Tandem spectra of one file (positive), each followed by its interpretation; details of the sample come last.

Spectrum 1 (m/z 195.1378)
81.0704:14[C6H9+ loss of C6H10O2] 91.0547:14[C7H7+ loss of C5H12O2] 93.0703:23[C7H9+ loss of C5H10O2] 97.0652:26[C6H9O+ loss of C6H10O] 107.0858:19[C8H11+ loss of C4H8O2] 109.0651:37[C7H9O+ loss of C5H10O] 111.0807:29[C7H11O+ loss of C5H8O] 119.0857:100[C9H11+ loss of C3H8O2] 121.1013:18[C9H13+ loss of C3H6O2] 123.0806:30[C8H11O+ loss of C4H8O] 133.1012:25[C10H13+ loss of C2H6O2] 135.0804:20[C9H11O+ loss of C3H8O] 135.1168:58[C10H15+ loss of C2H4O2] 137.0961:20[C9H13O+ loss of C3H6O] 149.1324:19[C11H17+ loss of CH2O2] 159.1168:36[C12H15+ loss of 2 H2O] 177.1273:71[C12H17O+ loss of H2O] 195.1379:93[C12H19O2+ precursor]
What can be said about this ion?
Ion formula C12H19O2+; adduct and structure open. RT = 6.7 min

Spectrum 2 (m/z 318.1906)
74.0970:8 191.1066:36[C12H15O2+ loss of C3H13NO4] 219.1014:85[C13H15O3+ loss of C2H13NO3] 237.1120:15[C13H17O4+ loss of C2H11NO2] 251.1275:100[C14H19O4+ loss of CH9NO2] 269.1383:7[C14H21O5+ loss of CH7NO] 283.1537:14[C15H23O5+ loss of H2O + NH3]
Annotation?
C15H28NO6+; most likely C15H24O6 as [M+NH4]+. No structure assigned. RT = 6.8 min

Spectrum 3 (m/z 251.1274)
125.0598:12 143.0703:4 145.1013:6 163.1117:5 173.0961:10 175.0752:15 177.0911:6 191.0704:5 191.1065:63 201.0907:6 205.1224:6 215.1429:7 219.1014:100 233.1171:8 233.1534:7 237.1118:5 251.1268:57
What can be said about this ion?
No annotation. RT = 6.8 min

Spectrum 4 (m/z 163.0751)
79.0548:5[C6H7+ loss of C4H4O2] 91.0547:4[C7H7+ loss of C3H4O2] 93.0703:5[C7H9+ loss of C3H2O2] 105.0338:100[C7H5O+ loss of C3H6O] 107.0858:9[C8H11+ loss of C2O2] 117.0700:8[C9H9+ loss of CH2O2] 121.0649:6[C8H9O+ loss of C2H2O] 121.1012:6 135.0804:18[C9H11O+ loss of CO] 135.1168:4 145.0647:14[C10H9O+ loss of H2O] 145.1011:5 163.0752:89[C10H11O2+ precursor]
What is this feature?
Ion formula C10H11O2+; adduct and structure open. RT = 6.8 min

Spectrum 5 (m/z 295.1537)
153.0908:19[C9H13O2+ loss of C7H10O3] 175.0751:20[C11H11O2+ loss of C5H12O3] 175.1115:21[C12H15O+ loss of C4H8O4] 177.0909:37[C11H13O2+ loss of C5H10O3] 189.0909:20[C12H13O2+ loss of C4H10O3] 189.1271:17[C13H17O+ loss of C3H6O4] 203.1065:41[C13H15O2+ loss of C3H8O3] 205.0860:27[C12H13O3+ loss of C4H10O2] 217.1220:28[C14H17O2+ loss of C2H6O3] 221.1170:37[C13H17O3+ loss of C3H6O2] 235.0966:25[C13H15O4+ loss of C3H8O] 235.1327:39[C14H19O3+ loss of C2H4O2] 245.1170:18[C15H17O3+ loss of CH6O2] 249.1483:24[C15H21O3+ loss of CH2O2] 263.0907:18 263.1270:36 277.1428:38 295.1530:100[C16H23O5+ precursor]
Best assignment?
Ion formula C16H23O5+; adduct and structure open. RT = 6.8 min

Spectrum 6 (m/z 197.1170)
71.0498:6[C4H7O+ loss of C7H10O2] 81.0704:4[C6H9+ loss of C5H8O3] 93.0703:4[C7H9+ loss of C4H8O3] 95.0860:7[C7H11+ loss of C4H6O3] 109.0651:4[C7H9O+ loss of C4H8O2] 109.1015:8[C8H13+ loss of C3H4O3] 119.0857:11[C9H11+ loss of C2H6O3] 123.0805:8[C8H11O+ loss of C3H6O2] 127.0755:4[C7H11O2+ loss of C4H6O] 133.1012:7[C10H13+ loss of CH2O2 + H2O] 137.0961:21[C9H13O+ loss of C2H4O2] 151.1117:15[C10H15O+ loss of CH2O2] 155.1065:72[C9H15O2+ loss of C2H2O] 161.0961:4[C11H13O+ loss of 2 H2O] 165.0910:12[C10H13O2+ loss of CH4O] 169.1222:13[C10H17O2+ loss of CO] 179.1065:37[C11H15O2+ loss of H2O] 197.1171:100[C11H17O3+ precursor]
Annotation?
Ion formula C11H17O3+; adduct and structure open. RT = 6.8 min

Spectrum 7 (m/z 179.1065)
71.0498:4[C4H7O+ loss of C7H8O] 91.0547:12[C7H7+ loss of C4H8O2] 95.0496:7[C6H7O+ loss of C5H8O] 105.0702:11[C8H9+ loss of C3H6O2] 107.0859:5[C8H11+ loss of C3H4O2] 113.0600:4[C6H9O2+ loss of C5H6] 117.0701:6[C9H9+ loss of C2H6O2] 119.0857:20[C9H11+ loss of C2H4O2] 123.0806:5[C8H11O+ loss of C3H4O] 128.9509:13 133.1012:46[C10H13+ loss of CH2O2] 137.0961:9[C9H13O+ loss of C2H2O] 143.0855:12[C11H11+ loss of 2 H2O] 146.9613:14 151.1117:20[C10H15O+ loss of CO] 161.0960:58[C11H13O+ loss of H2O] 169.9773:10 179.1066:100[C11H15O2+ precursor]
Annotation?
Ion formula C11H15O2+; adduct and structure open. Co-elutes with scan 6, which gives this ion as a fragment: possibly formed in the source. RT = 6.8 min

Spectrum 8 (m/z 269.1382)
107.0858:10[C8H11+ loss of C6H10O5] 109.1014:8[C8H13+ loss of C6H8O5] 121.1014:12[C9H13+ loss of C5H8O5] 123.0806:19[C8H11O+ loss of C6H10O4] 135.0805:9[C9H11O+ loss of C5H10O4] 137.0961:7[C9H13O+ loss of C5H8O4] 139.1116:6[C9H15O+ loss of C5H6O4] 149.0961:23[C10H13O+ loss of C4H8O4] 163.1116:9[C11H15O+ loss of C3H6O4] 167.1066:27[C10H15O2+ loss of C4H6O3] 177.0910:16[C11H13O2+ loss of C3H8O3] 191.1065:19[C12H15O2+ loss of C2H6O3] 195.1015:100[C11H15O3+ loss of C3H6O2] 205.0857:8[C12H13O3+ loss of C2H8O2] 209.1171:24[C12H17O3+ loss of C2H4O2] 219.1014:11[C13H15O3+ loss of CH6O2] 237.1119:74[C13H17O4+ loss of CH4O] 269.1379:35[C14H21O5+ precursor]
What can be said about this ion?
Ion formula C14H21O5+; adduct and structure open. RT = 6.9 min

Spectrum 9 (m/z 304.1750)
119.0858:10[C9H11+ loss of C5H15NO6] 149.0962:10[C10H13O+ loss of C4H13NO5] 151.0754:11[C9H11O2+ loss of C5H15NO4] 167.1067:11[C10H15O2+ loss of C4H11NO4] 177.0909:18[C11H13O2+ loss of C3H13NO4] 191.1066:11[C12H15O2+ loss of C2H11NO4] 195.1016:55[C11H15O3+ loss of C3H11NO3] 209.1174:13[C12H17O3+ loss of C2H9NO3] 213.1120:16[C11H17O4+ loss of C3H9NO2] 217.1223:18 218.9635:9 223.0965:13[C12H15O4+ loss of C2H11NO2] 227.1280:11[C12H19O4+ loss of C2H7NO2] 237.1120:69[C13H17O4+ loss of CH9NO2] 255.1227:30[C13H19O5+ loss of CH7NO] 263.1270:10 269.1382:100[C14H21O5+ loss of H2O + NH3] 281.1383:17
What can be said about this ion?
Ion formula C14H26NO6+; adduct and structure open. RT = 6.9 min

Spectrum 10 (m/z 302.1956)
67.0549:21[C5H7+] 123.0805:11[C8H11O+ loss of C7H17NO4] 141.0909:7[C8H13O2+ loss of C7H15NO3] 147.1168:12[C11H15+ loss of C4H13NO5] 151.0753:18[C9H11O2+ loss of C6H17NO3] 171.1168:12[C13H15+ loss of C2H13NO5] 173.1324:10[C13H17+ loss of C2H11NO5] 189.1273:32[C13H17O+ loss of C2H11NO4] 207.1379:68[C13H19O2+ loss of C2H9NO3] 214.7642:18 217.1221:31[C14H17O2+ loss of CH11NO3] 235.0966:7 235.1327:58[C14H19O3+ loss of CH9NO2] 241.2354:30 253.1432:100[C14H21O4+ loss of CH7NO] 267.1588:15[C15H23O4+ loss of H2O + NH3] 271.1539:14[C14H23O5+ loss of CH5N] 285.1694:33[C15H25O5+ loss of NH3]
Identity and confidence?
Ion formula C15H28NO5+; adduct and structure open. RT = 6.9 min

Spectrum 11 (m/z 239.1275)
59.0499:10[C3H7O+ loss of C10H12O3] 105.0338:71[C7H5O+ loss of C6H14O3] 119.0857:8[C9H11+ loss of C4H8O4] 123.0443:7[C7H7O2+ loss of C6H12O2] 123.0806:5[C8H11O+ loss of C5H8O3] 133.1011:9[C10H13+ loss of C3H6O4] 151.0752:5[C9H11O2+ loss of C4H8O2] 151.1117:5[C10H15O+ loss of C3H4O3] 161.0961:11[C11H13O+ loss of C2H6O3] 163.0753:100[C10H11O2+ loss of C3H8O2] 165.0910:6[C10H13O2+ loss of C3H6O2] 179.0704:8[C10H11O3+ loss of C3H8O] 179.1066:24[C11H15O2+ loss of C2H4O2] 193.1223:9[C12H17O2+ loss of CH2O2] 207.1015:13[C12H15O3+ loss of CH4O] 218.2406:9 221.1172:11[C13H17O3+ loss of H2O] 239.1277:28[C13H19O4+ precursor]
Best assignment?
C13H19O4+; most likely C13H18O4 as [M+H]+. No structure assigned. RT = 7.0 min

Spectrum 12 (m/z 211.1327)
81.0704:11[C6H9+ loss of C6H10O3] 91.0547:7[C7H7+ loss of C5H12O3] 93.0703:8[C7H9+ loss of C5H10O3] 105.0702:10[C8H9+ loss of C4H10O3] 107.0859:15[C8H11+ loss of C4H8O3] 111.0443:6 111.0807:16[C7H11O+ loss of C5H8O2] 119.0857:7[C9H11+ loss of C3H8O3] 123.1170:9[C9H15+ loss of C3H4O3] 133.1012:17[C10H13+ loss of C2H6O3] 147.1168:26[C11H15+ loss of CH2O2 + H2O] 151.1117:29[C10H15O+ loss of C2H4O2] 165.1274:27[C11H17O+ loss of CH2O2] 175.1117:7[C12H15O+ loss of 2 H2O] 179.1066:35[C11H15O2+ loss of CH4O] 183.1379:67 193.1223:10[C12H17O2+ loss of H2O] 211.1327:100[C12H19O3+ precursor]
What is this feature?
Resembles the [M+H]+ spectrum of Methyl jasmonate (CCC=CCC1C(=O)CCC1CC(=O)OC, m/z 225.1485); the precursor differs by -CH2. Ion C12H19O3+, neutral C12H18O3. The scaffold is a hypothesis. RT = 7.0 min

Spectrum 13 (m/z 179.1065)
81.0705:5[C6H9+ loss of C5H6O2] 91.0547:7[C7H7+ loss of C4H8O2] 93.0703:5[C7H9+ loss of C4H6O2] 105.0702:14[C8H9+ loss of C3H6O2] 107.0858:6[C8H11+ loss of C3H4O2] 119.0857:12[C9H11+ loss of C2H4O2] 128.9509:6 133.1012:62[C10H13+ loss of CH2O2] 137.0961:5[C9H13O+ loss of C2H2O] 146.9613:5 151.1117:100[C10H15O+ loss of CO] 161.0960:15[C11H13O+ loss of H2O] 169.9772:4 179.1065:79[C11H15O2+ precursor]
Annotation?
Ion formula C11H15O2+; adduct and structure open. May be an in-source fragment of scan 11. RT = 7.0 min

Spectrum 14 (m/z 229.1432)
109.1015:5[C8H13+ loss of C4H8O4] 133.1012:28[C10H13+ loss of C2H8O4] 151.1117:42[C10H15O+ loss of C2H6O3] 161.0960:8[C11H13O+ loss of CH8O3] 179.1065:100[C11H15O2+ loss of CH6O2] 183.1379:8[C11H19O2+ loss of CH2O2] 197.1172:5[C11H17O3+ loss of CH4O] 211.1328:31[C12H19O3+ loss of H2O] 215.1277:6[C11H19O4+ loss of CH2] 229.1432:4[C12H21O4+ precursor]
What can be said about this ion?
Ion formula C12H21O4+; adduct and structure open. RT = 7.0 min

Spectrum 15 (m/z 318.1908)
163.1118:5[C11H15O+ loss of C4H13NO5] 173.0962:5[C12H13O+ loss of C3H15NO5] 177.0909:15 191.1066:22[C12H15O2+ loss of C3H13NO4] 195.1015:10 205.1222:4[C13H17O2+ loss of C2H11NO4] 209.1171:24[C12H17O3+ loss of C3H11NO3] 219.1014:24[C13H15O3+ loss of C2H13NO3] 223.1327:5[C13H19O3+ loss of C2H9NO3] 237.1119:14[C13H17O4+ loss of C2H11NO2] 251.1275:100[C14H19O4+ loss of CH9NO2] 269.1382:9[C14H21O5+ loss of CH7NO] 283.1537:17[C15H23O5+ loss of H2O + NH3]
Identity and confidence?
C15H28NO6+; most likely C15H24O6 as [M+NH4]+. No structure assigned. RT = 7.0 min

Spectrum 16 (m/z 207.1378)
81.0705:7[C6H9+ loss of C7H10O2] 93.0703:6[C7H9+ loss of C6H10O2] 105.0703:10[C8H9+ loss of C5H10O2] 115.9643:9 119.0857:22[C9H11+ loss of C4H8O2] 123.0806:12[C8H11O+ loss of C5H8O] 133.1012:16[C10H13+ loss of C3H6O2] 145.1010:7[C11H13+ loss of C2H6O2] 147.0804:11[C10H11O+ loss of C3H8O] 147.1168:23[C11H15+ loss of C2H4O2] 161.0960:10[C11H13O+ loss of C2H6O] 161.1324:53[C12H17+ loss of CH2O2] 171.1167:11[C13H15+ loss of 2 H2O] 179.1067:7[C11H15O2+ loss of C2H4] 179.1430:7[C12H19O+ loss of CO] 189.0909:6 189.1273:41[C13H17O+ loss of H2O] 207.1378:100[C13H19O2+ precursor]
Annotation?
Ion formula C13H19O2+; adduct and structure open. RT = 7.0 min

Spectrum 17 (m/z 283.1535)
95.0496:13[C6H7O+ loss of C9H16O4] 131.0856:14[C10H11+ loss of C5H12O5] 135.0804:12[C9H11O+ loss of C6H12O4] 145.1012:14[C11H13+ loss of C4H10O5] 149.0961:16[C10H13O+ loss of C5H10O4] 167.0703:17[C9H11O3+ loss of C6H12O2] 173.0961:26[C12H13O+ loss of C3H10O4] 177.0910:65[C11H13O2+ loss of C4H10O3] 179.1066:36[C11H15O2+ loss of C4H8O3] 191.1066:49[C12H15O2+ loss of C3H8O3] 201.0910:11[C13H13O2+ loss of C2H10O3] 205.1224:23[C13H17O2+ loss of C2H6O3] 209.1172:48[C12H17O3+ loss of C3H6O2] 219.1015:44[C13H15O3+ loss of C2H8O2] 223.1327:89[C13H19O3+ loss of C2H4O2] 233.1172:14[C14H17O3+ loss of CH6O2] 251.1276:100[C14H19O4+ loss of CH4O] 283.1536:33[C15H23O5+ precursor]
Best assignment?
Ion formula C15H23O5+; adduct and structure open. May be an in-source fragment of scan 15. RT = 7.1 min

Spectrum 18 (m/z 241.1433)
99.0445:51[C5H7O2+ loss of C8H14O2] 109.0651:57[C7H9O+ loss of C6H12O3] 111.0807:11[C7H11O+ loss of C6H10O3] 121.1013:32[C9H13+ loss of C4H8O4] 123.0806:83[C8H11O+ loss of C5H10O3] 127.0754:18[C7H11O2+ loss of C6H10O2] 141.0909:70[C8H13O2+ loss of C5H8O2] 149.0961:34[C10H13O+ loss of C3H8O3] 151.0754:16[C9H11O2+ loss of C4H10O2] 163.1116:25[C11H15O+ loss of C2H6O3] 167.1066:19[C10H15O2+ loss of C3H6O2] 169.0858:22[C9H13O3+ loss of C4H8O] 181.0858:13[C10H13O3+ loss of C3H8O] 183.1015:100[C10H15O3+ loss of C3H6O] 191.1064:17[C12H15O2+ loss of CH6O2] 209.1171:12[C12H17O3+ loss of CH4O] 223.1328:11[C13H19O3+ loss of H2O] 241.1433:23[C13H21O4+ precursor]
Best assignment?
Ion formula C13H21O4+; adduct and structure open. RT = 7.1 min

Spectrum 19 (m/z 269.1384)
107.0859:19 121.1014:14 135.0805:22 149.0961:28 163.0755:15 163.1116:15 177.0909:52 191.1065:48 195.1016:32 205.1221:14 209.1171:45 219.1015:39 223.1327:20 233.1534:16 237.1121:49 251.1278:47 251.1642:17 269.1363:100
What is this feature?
Unknown. RT = 7.1 min

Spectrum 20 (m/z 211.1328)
81.0705:5[C6H9+ loss of C6H10O3] 95.0860:6[C7H11+ loss of C5H8O3] 105.0702:9[C8H9+ loss of C4H10O3] 107.0859:8[C8H11+ loss of C4H8O3] 119.0858:9[C9H11+ loss of C3H8O3] 123.0806:8[C8H11O+ loss of C4H8O2] 133.1012:69[C10H13+ loss of C2H6O3] 137.0961:10[C9H13O+ loss of C3H6O2] 147.1167:8[C11H15+ loss of CH2O2 + H2O] 151.0754:12[C9H11O2+ loss of C3H8O] 151.1117:44[C10H15O+ loss of C2H4O2] 161.0960:20[C11H13O+ loss of CH6O2] 165.1273:7[C11H17O+ loss of CH2O2] 179.0705:6 179.1065:100[C11H15O2+ loss of CH4O] 183.1379:19 193.1222:10[C12H17O2+ loss of H2O] 211.1325:44[C12H19O3+ precursor]
Annotation?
Level 3: related to the [M+H]+ ion of Methyl jasmonate, CCC=CCC1C(=O)CCC1CC(=O)OC, with -CH2 (-14.0157 Da). Ion C12H19O3+, neutral C12H18O3. Suggests one CH2 fewer (demethylated form or lower homolog). The scaffold is a hypothesis. Co-elutes with scan 14, which gives this ion as a fragment: possibly formed in the source. RT = 7.1 min

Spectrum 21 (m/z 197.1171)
93.0703:8[C7H9+ loss of C4H8O3] 95.0860:4[C7H11+ loss of C4H6O3] 109.1014:4[C8H13+ loss of C3H4O3] 119.0857:46[C9H11+ loss of C2H6O3] 121.1014:5[C9H13+ loss of C2H4O3] 123.0806:91[C8H11O+ loss of C3H6O2] 133.1012:5[C10H13+ loss of CH2O2 + H2O] 137.0961:25[C9H13O+ loss of C2H4O2] 147.0804:14[C10H11O+ loss of CH6O2] 151.1117:5[C10H15O+ loss of CH2O2] 165.0910:100[C10H13O2+ loss of CH4O] 179.1066:9[C11H15O2+ loss of H2O] 197.1171:15[C11H17O3+ precursor]
Identity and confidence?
Ion formula C11H17O3+; adduct and structure open. RT = 7.1 min

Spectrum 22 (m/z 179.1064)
69.0341:5[C4H5O+ loss of C7H10O] 81.0704:6[C6H9+ loss of C5H6O2] 91.0547:9[C7H7+ loss of C4H8O2] 93.0703:6[C7H9+ loss of C4H6O2] 105.0702:15[C8H9+ loss of C3H6O2] 107.0859:7[C8H11+ loss of C3H4O2] 109.0652:5[C7H9O+ loss of C4H6O] 109.1015:6[C8H13+ loss of C3H2O2] 119.0857:18[C9H11+ loss of C2H4O2] 128.9509:19 133.1012:85[C10H13+ loss of CH2O2] 137.0961:13[C9H13O+ loss of C2H2O] 146.9613:19 151.0754:5[C9H11O2+ loss of C2H4] 151.1117:63[C10H15O+ loss of CO] 161.0960:27[C11H13O+ loss of H2O] 169.9773:16 179.1066:100[C11H15O2+ precursor]
Best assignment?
Ion formula C11H15O2+; adduct and structure open. RT = 7.1 min

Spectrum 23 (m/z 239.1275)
59.0499:51[C3H7O+ loss of C10H12O3] 83.0497:5[C5H7O+ loss of C8H12O3] 105.0339:69[C7H5O+ loss of C6H14O3] 107.0859:5[C8H11+ loss of C5H8O4] 119.0856:6[C9H11+ loss of C4H8O4] 133.1013:7[C10H13+ loss of C3H6O4] 137.0961:5[C9H13O+ loss of C4H6O3] 151.1117:7[C10H15O+ loss of C3H4O3] 161.0961:10[C11H13O+ loss of C2H6O3] 163.0753:100[C10H11O2+ loss of C3H8O2] 165.0910:8[C10H13O2+ loss of C3H6O2] 179.0703:11[C10H11O3+ loss of C3H8O] 179.1067:25[C11H15O2+ loss of C2H4O2] 193.1223:8[C12H17O2+ loss of CH2O2] 207.1016:27[C12H15O3+ loss of CH4O] 221.1172:10[C13H17O3+ loss of H2O] 221.1539:6 239.1280:28[C13H19O4+ precursor]
Which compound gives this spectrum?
C13H19O4+; most likely C13H18O4 as [M+H]+. No structure assigned. RT = 7.1 min

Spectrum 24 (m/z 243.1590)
91.0547:5[C7H7+ loss of C6H16O4] 95.0496:62[C6H7O+ loss of C7H16O3] 99.0445:14 105.0703:7[C8H9+ loss of C5H14O4] 107.0859:9[C8H11+ loss of C5H12O4] 109.0651:5[C7H9O+ loss of C6H14O3] 133.1013:9[C10H13+ loss of C3H10O4] 135.0805:4 147.1168:23[C11H15+ loss of C2H8O4] 151.1116:8[C10H15O+ loss of C3H8O3] 165.1274:15[C11H17O+ loss of C2H6O3] 175.1117:7[C12H15O+ loss of CH8O3] 193.1223:62[C12H17O2+ loss of CH6O2] 207.1379:8[C13H19O2+ loss of 2 H2O] 211.1328:100[C12H19O3+ loss of CH4O] 225.1483:21[C13H21O3+ loss of H2O] 243.1591:5[C13H23O4+ precursor]
What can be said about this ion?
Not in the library, but it fragments like Methyl jasmonate (CCC=CCC1C(=O)CCC1CC(=O)OC) offset by +18.0106 = +H2O. Ion formula C13H23O4+. Treat the relationship as a lead only. RT = 7.2 min

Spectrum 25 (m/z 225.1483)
81.0704:5[C6H9+ loss of C7H12O3] 91.0546:6[C7H7+ loss of C6H14O3] 93.0703:5[C7H9+ loss of C6H12O3] 95.0496:100[C6H7O+ loss of C7H14O2] 97.0652:9[C6H9O+ loss of C7H12O2] 105.0703:7[C8H9+ loss of C5H12O3] 107.0859:7[C8H11+ loss of C5H10O3] 109.0651:16[C7H9O+ loss of C6H12O2] 133.1012:15[C10H13+ loss of C3H8O3] 135.0804:11[C9H11O+ loss of C4H10O2] 147.1168:13[C11H15+ loss of C2H6O3] 151.1117:15[C10H15O+ loss of C3H6O2] 165.0910:10[C10H13O2+ loss of C3H8O] 165.1274:10[C11H17O+ loss of C2H4O2] 175.1116:12[C12H15O+ loss of CH6O2] 193.1223:46[C12H17O2+ loss of CH4O] 207.1380:10[C13H19O2+ loss of H2O] 225.1483:22[C13H21O3+ precursor]
Annotation?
Ion formula C13H21O3+; adduct and structure open. RT = 7.2 min

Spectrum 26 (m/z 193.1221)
91.0547:10[C7H7+ loss of C5H10O2] 95.0496:99[C6H7O+ loss of C6H10O] 105.0702:22[C8H9+ loss of C4H8O2] 107.0858:11[C8H11+ loss of C4H6O2] 107.9602:15 109.0651:8[C7H9O+ loss of C5H8O] 111.0443:14[C6H7O2+ loss of C6H10] 119.0857:20[C9H11+ loss of C3H6O2] 133.0648:11[C9H9O+ loss of C3H8O] 133.1012:34[C10H13+ loss of C2H4O2] 135.0804:10[C9H11O+ loss of C3H6O] 147.0804:12[C10H11O+ loss of C2H6O] 147.1168:35[C11H15+ loss of CH2O2] 151.1117:18[C10H15O+ loss of C2H2O] 165.0909:11[C10H13O2+ loss of C2H4] 165.1273:14[C11H17O+ loss of CO] 175.1117:20[C12H15O+ loss of H2O] 193.1223:100[C12H17O2+ precursor]
Which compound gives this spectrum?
Ion formula C12H17O2+; adduct and structure open. RT = 7.2 min

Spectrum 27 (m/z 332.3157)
57.0705:2[C4H9+] 70.0658:2[C4H8N+] 71.0861:2[C5H11+] 74.0971:5[C4H12N+] 88.0762:13[C4H10NO+] 113.0597:2[C6H9O2+] 123.0807:1[C8H11O+] 150.1126:5[C6H16NO3+ loss of C13H26] 223.0965:1 255.1226:3 265.1073:1 270.2791:17[C17H36NO+ loss of C2H6O2] 283.1169:3 291.1205:1 291.1578:1 314.3056:2[C19H40NO2+ loss of H2O] 315.1798:1 332.3158:100[C19H42NO3+ precursor]
What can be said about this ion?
Ion formula C19H42NO3+; adduct and structure open. RT = 7.2 min

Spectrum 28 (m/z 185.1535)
67.0549:31[C5H7+ loss of C6H14O2] 69.0705:13[C5H9+ loss of C6H12O2] 71.0498:20[C4H7O+ loss of C7H14O] 81.0704:20[C6H9+ loss of C5H12O2] 83.0861:14[C6H11+ loss of C5H10O2] 85.0654:21[C5H9O+ loss of C6H12O] 93.0703:24[C7H9+ loss of C4H12O2] 97.1016:10[C7H13+ loss of C4H8O2] 107.0859:31[C8H11+ loss of C3H10O2] 109.1015:77[C8H13+ loss of C3H8O2] 121.1013:17[C9H13+ loss of C2H8O2] 123.1170:10[C9H15+ loss of C2H6O2] 125.0961:12[C8H13O+ loss of C3H8O] 129.0700:13 144.1383:11 149.1324:40[C11H17+ loss of 2 H2O] 157.1012:9 185.1535:100[C11H21O2+ precursor]
What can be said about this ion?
C11H21O2+; most likely C11H20O2 as [M+H]+. No structure assigned. RT = 7.2 min

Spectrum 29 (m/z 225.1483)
57.0342:22[C3H5O+ loss of C10H16O2] 95.0496:29[C6H7O+ loss of C7H14O2] 95.0860:9[C7H11+ loss of C6H10O3] 105.0702:11[C8H9+ loss of C5H12O3] 109.0651:100[C7H9O+ loss of C6H12O2] 119.0857:20[C9H11+ loss of C4H10O3] 123.0806:9[C8H11O+ loss of C5H10O2] 133.1012:9[C10H13+ loss of C3H8O3] 137.0961:45[C9H13O+ loss of C4H8O2] 147.1168:29[C11H15+ loss of C2H6O3] 149.1325:13[C11H17+ loss of C2H4O3] 151.0753:9[C9H11O2+ loss of C4H10O] 165.0910:20[C10H13O2+ loss of C3H8O] 165.1274:37[C11H17O+ loss of C2H4O2] 175.1117:14[C12H15O+ loss of CH6O2] 193.1223:97[C12H17O2+ loss of CH4O] 207.1380:16[C13H19O2+ loss of H2O] 225.1483:37[C13H21O3+ precursor]
Best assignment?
Ion formula C13H21O3+; adduct and structure open. RT = 7.3 min

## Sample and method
Study organism: Synechococcus and Environmental
Instrument: Q-Exactive HF
Preparation in this study: DOM extracted on PPL solid phase; LC-MS/MS on Q-Exactive HF in positive mode, data-dependent MS2.
Sample: method: Q-Exactive HF, positive mode, MS2
Title: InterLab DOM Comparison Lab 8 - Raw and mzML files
